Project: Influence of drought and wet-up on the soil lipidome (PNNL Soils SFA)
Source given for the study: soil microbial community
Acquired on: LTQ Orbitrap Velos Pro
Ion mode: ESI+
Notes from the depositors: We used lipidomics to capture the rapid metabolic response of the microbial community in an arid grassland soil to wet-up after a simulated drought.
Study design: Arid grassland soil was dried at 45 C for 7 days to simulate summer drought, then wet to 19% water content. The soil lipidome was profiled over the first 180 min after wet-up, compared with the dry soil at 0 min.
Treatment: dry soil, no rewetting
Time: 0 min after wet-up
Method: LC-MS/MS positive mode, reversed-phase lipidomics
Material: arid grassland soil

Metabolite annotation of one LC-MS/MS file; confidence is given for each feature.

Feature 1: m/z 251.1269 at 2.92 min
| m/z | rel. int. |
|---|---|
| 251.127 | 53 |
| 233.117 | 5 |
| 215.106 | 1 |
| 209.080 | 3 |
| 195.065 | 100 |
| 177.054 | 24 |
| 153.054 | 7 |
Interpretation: The ion is C14H19O4+. Estimated probability 1.00.
Fragment ions: 251.127: precursor; 233.117: C14H17O3+ (H2O lost); 195.065: C10H11O4+ (C4H8 lost); 177.054: C10H9O3+ (C4H10O lost); 153.054: C8H9O3+ (C6H10O lost)

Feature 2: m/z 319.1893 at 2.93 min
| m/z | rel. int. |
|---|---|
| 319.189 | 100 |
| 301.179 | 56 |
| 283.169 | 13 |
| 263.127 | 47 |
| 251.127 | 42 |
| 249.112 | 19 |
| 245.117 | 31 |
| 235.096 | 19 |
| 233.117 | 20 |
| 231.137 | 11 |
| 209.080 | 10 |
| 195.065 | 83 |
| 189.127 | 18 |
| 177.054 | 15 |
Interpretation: The ion is C19H27O4+. Estimated probability 1.00.
Fragment ions: 319.189: precursor; 301.179: C19H25O3+ (H2O lost); 283.169: C19H23O2+ (2 H2O lost); 263.127: C15H19O4+ (C4H8 lost); 251.127: C14H19O4+ (C5H8 lost); 249.112: C14H17O4+ (C5H10 lost); 245.117: C15H17O3+ (C4H10O lost); 235.096: C13H15O4+ (C6H12 lost); 233.117: C14H17O3+ (C5H10O lost); 231.137: C15H19O2+ (C4H8O2 lost); 209.080: C11H13O4+; 195.065: C10H11O4+; 189.127: C13H17O+; 177.054: C10H9O3+

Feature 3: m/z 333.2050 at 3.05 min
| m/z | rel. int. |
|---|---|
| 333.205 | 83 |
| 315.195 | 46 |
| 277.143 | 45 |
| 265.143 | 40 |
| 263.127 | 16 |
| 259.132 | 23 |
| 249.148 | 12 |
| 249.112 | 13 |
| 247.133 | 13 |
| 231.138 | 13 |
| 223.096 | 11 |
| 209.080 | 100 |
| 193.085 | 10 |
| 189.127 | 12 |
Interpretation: The ion is C20H29O4+. Estimated probability 1.00.
Fragment ions: 333.205: precursor; 315.195: C20H27O3+ (H2O lost); 277.143: C16H21O4+ (C4H8 lost); 265.143: C15H21O4+ (C5H8 lost); 263.127: C15H19O4+ (C5H10 lost); 259.132: C16H19O3+ (C4H10O lost); 249.148: C15H21O3+ (C5H8O lost); 249.112: C14H17O4+ (C6H12 lost); 247.133: C15H19O3+ (C5H10O lost); 231.138: C15H19O2+; 223.096: C12H15O4+; 209.080: C11H13O4+; 193.085: C11H13O3+; 189.127: C13H17O+

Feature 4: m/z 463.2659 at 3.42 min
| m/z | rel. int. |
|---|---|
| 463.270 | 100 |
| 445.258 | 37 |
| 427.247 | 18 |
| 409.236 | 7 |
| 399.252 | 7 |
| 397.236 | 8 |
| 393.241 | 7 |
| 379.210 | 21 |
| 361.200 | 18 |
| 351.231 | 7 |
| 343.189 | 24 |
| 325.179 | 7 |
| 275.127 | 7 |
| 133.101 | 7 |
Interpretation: Precursor ion composition C26H39O7+; no structure assigned.
Fragment ions: 463.270: precursor; 445.258: C26H37O6+ (H2O lost); 427.247: C26H35O5+ (2 H2O lost); 409.236: C26H33O4+ (3 H2O lost); 399.252: C25H35O4+ (CH2O2 + H2O lost); 397.236: C25H33O4+ (CH6O3 lost); 379.210: C21H31O6+ (C5H8O lost); 361.200: C21H29O5+; 351.231: C24H31O2+; 343.189: C21H27O4+; 275.127: C16H19O4+; 133.101: C10H13+

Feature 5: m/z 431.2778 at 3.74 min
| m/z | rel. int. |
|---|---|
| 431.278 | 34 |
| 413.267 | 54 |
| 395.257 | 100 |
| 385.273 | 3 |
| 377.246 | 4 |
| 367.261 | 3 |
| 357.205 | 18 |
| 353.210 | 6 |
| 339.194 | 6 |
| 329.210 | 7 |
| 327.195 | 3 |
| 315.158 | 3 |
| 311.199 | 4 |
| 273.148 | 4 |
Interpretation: Level 3: related to the [M+H]+ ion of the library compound, CC1CC2OC3(OC2C(C)(C)O)C1C1(C)CCC24CC25CCC(O)C(C)(C)C5CC=C4C1(C)C3O, with -C4H8 (-56.0626 Da). (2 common, 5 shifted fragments) That gives C26H38O5 ([M+H]+). The scaffold is a hypothesis.
Fragment ions: 431.278: precursor; 413.267: C26H37O4+ (H2O lost); 395.257: C26H35O3+ (2 H2O lost); 377.246: C26H33O2+ (3 H2O lost); 367.261: C25H35O2+ (CH2O2 + H2O lost)
